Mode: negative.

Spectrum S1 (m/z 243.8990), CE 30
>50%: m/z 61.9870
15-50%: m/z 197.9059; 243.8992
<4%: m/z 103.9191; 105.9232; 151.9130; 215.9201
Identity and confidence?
No annotation. Retention time: 124 s.

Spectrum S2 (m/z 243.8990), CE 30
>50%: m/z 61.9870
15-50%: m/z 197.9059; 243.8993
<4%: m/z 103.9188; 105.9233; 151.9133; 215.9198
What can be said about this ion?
No confident match or formula. Retention time: 128 s.

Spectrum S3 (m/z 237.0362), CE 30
>50%: m/z 61.9870
15-50%: m/z 87.0075 [C3H3O3-]; 115.9197
4-15%: m/z 84.0079 [C3H2NO2-]; 100.9324; 126.0187 [C5H4NO3-]; 144.9223; 147.0293 [C5H7O5- loss of CH2N2O3]
<4%: m/z 99.0080; 116.9274; 129.0180; 174.0408
Which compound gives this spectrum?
Ion formula C6H9N2O8-; adduct and structure open. Class: Organooxygen compounds. Confidence 0.96. Retention time: 130 s.

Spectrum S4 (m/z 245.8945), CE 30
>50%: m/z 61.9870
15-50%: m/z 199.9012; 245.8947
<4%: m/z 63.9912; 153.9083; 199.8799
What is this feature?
Unassigned. Retention time: 131 s.

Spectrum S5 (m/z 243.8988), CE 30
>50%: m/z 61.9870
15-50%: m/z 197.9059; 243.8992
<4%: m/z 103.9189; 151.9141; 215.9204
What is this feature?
Not annotated. Retention time: 131 s.

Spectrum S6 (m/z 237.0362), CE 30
>50%: m/z 61.9870
15-50%: m/z 87.0075 [C3H3O3-]
4-15%: m/z 84.0079 [C3H2NO2-]; 100.9326; 115.9193; 129.0186 [C5H5O4-]; 144.9223; 147.0289 [C5H7O5- loss of CH2N2O3]
<4%: m/z 73.0101; 99.0076; 116.9277; 126.0189; 136.8625; 174.0402
What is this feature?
Ion formula C6H9N2O8-; adduct and structure open. Class: Organooxygen compounds. Confidence 0.96. Retention time: 134 s.

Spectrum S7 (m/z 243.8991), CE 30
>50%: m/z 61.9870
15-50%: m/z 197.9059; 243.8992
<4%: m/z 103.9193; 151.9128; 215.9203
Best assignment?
Unknown. Retention time: 139 s.

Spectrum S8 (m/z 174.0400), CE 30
>50%: m/z 87.0075 [C3H3O3- loss of C3H5NO2]
4-15%: m/z 84.0078 [C3H2NO2- loss of C3H6O3]; 99.0075 [C4H3O3- loss of C2H5NO2]; 126.0185 [C5H4NO3- loss of CH4O2]
<4%: m/z 71.0125; 83.0126; 99.9246; 115.9196; 116.9275
Annotation?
Tentative composition C6H8NO5-. Confidence 0.67. Retention time: 139 s.

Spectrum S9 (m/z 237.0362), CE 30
>50%: m/z 61.9870
15-50%: m/z 87.0076 [C3H3O3-]; 115.9196
4-15%: m/z 84.0080 [C3H2NO2-]; 100.9323; 116.9276; 144.9221
<4%: m/z 126.0185; 129.0186; 147.0295; 174.0404
Identity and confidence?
Ion formula C6H9N2O8-; adduct and structure open. Class: Organooxygen compounds. Confidence 0.96. Retention time: 141 s.

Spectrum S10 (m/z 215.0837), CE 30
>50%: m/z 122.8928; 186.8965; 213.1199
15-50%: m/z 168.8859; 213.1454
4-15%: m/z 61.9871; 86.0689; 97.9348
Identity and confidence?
Not annotated. Retention time: 144 s.

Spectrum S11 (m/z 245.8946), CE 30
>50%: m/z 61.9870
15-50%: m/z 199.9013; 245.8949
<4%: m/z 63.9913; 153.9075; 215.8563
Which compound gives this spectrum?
No confident match or formula. Retention time: 145 s.

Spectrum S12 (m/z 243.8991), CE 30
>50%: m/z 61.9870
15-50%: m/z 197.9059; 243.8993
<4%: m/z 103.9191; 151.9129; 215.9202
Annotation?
No annotation. Retention time: 145 s.

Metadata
Source: Arabidopsis thaliana
Mass spectrometer: Thermo Q Exactive HF hybrid Orbitrap
Material: plant tissue
Method: HILIC amide, negative mode
Study: Arabidopsis Nit1 knockout metabolomics
